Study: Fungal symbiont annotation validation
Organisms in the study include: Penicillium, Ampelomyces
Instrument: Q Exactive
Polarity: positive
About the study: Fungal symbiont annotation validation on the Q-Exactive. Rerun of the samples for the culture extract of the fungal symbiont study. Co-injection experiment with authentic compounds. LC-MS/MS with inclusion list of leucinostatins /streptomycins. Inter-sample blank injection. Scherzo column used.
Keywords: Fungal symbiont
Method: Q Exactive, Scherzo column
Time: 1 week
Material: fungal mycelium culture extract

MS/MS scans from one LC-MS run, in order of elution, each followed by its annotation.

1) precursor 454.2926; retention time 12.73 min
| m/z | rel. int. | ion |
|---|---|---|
| 313.273 | 999 | C19H37O3+ |
| 282.281 | 165 |  |
| 95.086 | 119 | C7H11+ |
| 71.086 | 88 | C5H11+ |
| 85.101 | 85 | C6H13+ |
| 413.267 | 81 | C19H42O7P+ (C2H3N lost) |
| 393.239 | 74 |  |
| 240.028 | 72 |  |
| 451.520 | 63 |  |
| 81.070 | 61 | C6H9+ |
| 120.020 | 54 |  |
-> Fragments are those of a lysophosphatidylethanolamine. Mass fits LPE 16:0, C21H44NO7P, as [M+H]+.

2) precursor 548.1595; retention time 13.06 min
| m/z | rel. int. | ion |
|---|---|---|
| 304.108 | 999 |  |
| 217.061 | 680 |  |
| 143.060 | 553 | C9H7N2+ |
| 189.066 | 422 | C10H9N2O2+ |
| 116.049 | 97 | C8H6N+ |
| 171.055 | 81 |  |
| 160.043 | 75 | C6H10NO2S+ |
| 216.077 | 72 |  |
| 114.037 | 55 | C5H8NS+ |
| 332.103 | 34 |  |
-> Ion C27H26N5O6S+, likely [M+H]+ of C27H25N5O6S; structure open. Class: Peptidomimetics. Estimated probability 0.99.
Candidates for C27H25N5O6S [M+H]+, with the chance of each: CC1(C)SC2C(NC(=O)C(NC(=O)c3cnc(-c4ccccc4)[nH]c3=O)c3ccccc3)C(=O)N2C1C(=O)O (in silico) (0.12); something else (0.88)

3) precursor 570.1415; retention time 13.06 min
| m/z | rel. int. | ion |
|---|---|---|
| 570.142 | 999 | C27H25N5NaO6S+ (precursor) |
| 411.106 | 755 |  |
| 326.090 | 255 |  |
| 367.118 | 122 |  |
| 182.025 | 121 |  |
| 383.112 | 90 |  |
| 238.058 | 80 |  |
| 394.126 | 34 |  |
| 498.159 | 32 |  |
| 161.069 | 31 | C7H10N2NaO+ |
| 354.085 | 29 |  |
| 350.852 | 28 |  |
| 304.276 | 26 |  |
| 371.111 | 24 |  |
| 458.342 | 22 |  |
| 89.060 | 22 |  |
| 201.768 | 22 |  |
| 79.056 | 18 |  |
-> Ion C27H25N5NaO6S+, likely [M+Na]+ of C27H25N5O6S; structure open. Class: Peptidomimetics. This ion alone may not settle the call. Estimated probability 0.92.
